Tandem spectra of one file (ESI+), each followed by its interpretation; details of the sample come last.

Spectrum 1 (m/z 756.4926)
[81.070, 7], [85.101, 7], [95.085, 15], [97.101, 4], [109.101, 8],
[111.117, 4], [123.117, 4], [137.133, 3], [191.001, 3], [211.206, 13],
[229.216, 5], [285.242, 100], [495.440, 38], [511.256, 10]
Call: SQDG 14:0_14:0, C37H70O12S, [M+NH4]+; sulfoquinovosyldiacylglycerol by its class-specific fragments. Branching and the place of the chain on the backbone are not determined. Elutes at 583 s.
Peak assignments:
  m/z 81.070 C6H9+
  m/z 85.101 C6H13+
  m/z 95.085 C7H11+
  m/z 109.101 C8H13+
  m/z 111.117 C8H15+
  m/z 123.117 C9H15+
  m/z 211.206 C14H27O+
  m/z 229.216 C14H29O2+
  m/z 285.242 C17H33O3+
  m/z 495.440 C31H59O4+
  m/z 511.256 C23H43O10S+

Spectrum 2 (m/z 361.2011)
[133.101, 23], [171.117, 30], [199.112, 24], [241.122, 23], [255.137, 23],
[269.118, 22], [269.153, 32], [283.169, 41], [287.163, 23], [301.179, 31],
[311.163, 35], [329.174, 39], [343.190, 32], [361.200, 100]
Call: Composition C21H29O5+; not identified further. Elutes at 584 s.
Peak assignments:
  m/z 133.101 C10H13+
  m/z 171.117 C13H15+
  m/z 199.112 C14H15O+
  m/z 241.122 C16H17O2+
  m/z 255.137 C17H19O2+
  m/z 269.153 C18H21O2+
  m/z 283.169 C19H23O2+
  m/z 287.163 C18H23O3+
  m/z 301.179 C19H25O3+
  m/z 311.163 C20H23O3+
  m/z 329.174 C20H25O4+
  m/z 343.190 C21H27O4+
  m/z 361.200 C21H29O5+ precursor

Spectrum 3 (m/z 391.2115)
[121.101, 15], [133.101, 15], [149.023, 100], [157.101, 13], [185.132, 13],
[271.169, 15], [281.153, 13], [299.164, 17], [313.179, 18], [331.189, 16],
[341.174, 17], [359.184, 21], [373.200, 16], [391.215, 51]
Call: Not annotated. Elutes at 585 s.

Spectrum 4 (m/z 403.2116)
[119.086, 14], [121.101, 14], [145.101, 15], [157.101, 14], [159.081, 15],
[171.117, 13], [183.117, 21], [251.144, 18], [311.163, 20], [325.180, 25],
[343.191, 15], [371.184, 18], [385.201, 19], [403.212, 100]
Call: Composition C23H31O6+; not identified further. Elutes at 589 s.
Peak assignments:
  m/z 119.086 C9H11+
  m/z 121.101 C9H13+
  m/z 145.101 C11H13+
  m/z 157.101 C12H13+
  m/z 159.081 C11H11O+
  m/z 171.117 C13H15+
  m/z 183.117 C14H15+
  m/z 251.144 C18H19O+
  m/z 311.163 C20H23O3+
  m/z 325.180 C21H25O3+
  m/z 343.191 C21H27O4+
  m/z 371.184 C22H27O5+
  m/z 385.201 C23H29O5+
  m/z 403.212 C23H31O6+ precursor

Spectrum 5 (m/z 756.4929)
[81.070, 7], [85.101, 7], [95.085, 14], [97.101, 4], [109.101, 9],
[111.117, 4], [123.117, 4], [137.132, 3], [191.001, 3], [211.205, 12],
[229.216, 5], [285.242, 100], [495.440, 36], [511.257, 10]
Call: [M+NH4]+ of SQDG 14:0_14:0, C37H70O12S (rule-based lipid annotation). Elutes at 590 s.
Peak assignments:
  m/z 81.070 C6H9+
  m/z 85.101 C6H13+
  m/z 95.085 C7H11+
  m/z 97.101 C7H13+
  m/z 109.101 C8H13+
  m/z 123.117 C9H15+
  m/z 211.205 C14H27O+
  m/z 229.216 C14H29O2+
  m/z 285.242 C17H33O3+
  m/z 495.440 C31H59O4+
  m/z 511.257 C23H43O10S+

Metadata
Source given for the study: environmental samples
Acquired on: Q Exactive
Preparation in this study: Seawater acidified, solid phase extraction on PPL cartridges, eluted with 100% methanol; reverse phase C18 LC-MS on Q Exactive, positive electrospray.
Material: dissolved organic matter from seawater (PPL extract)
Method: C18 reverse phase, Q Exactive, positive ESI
Extract: solid phase extraction (PPL), methanol
Data set: Lab ETNP 2017 and 2018
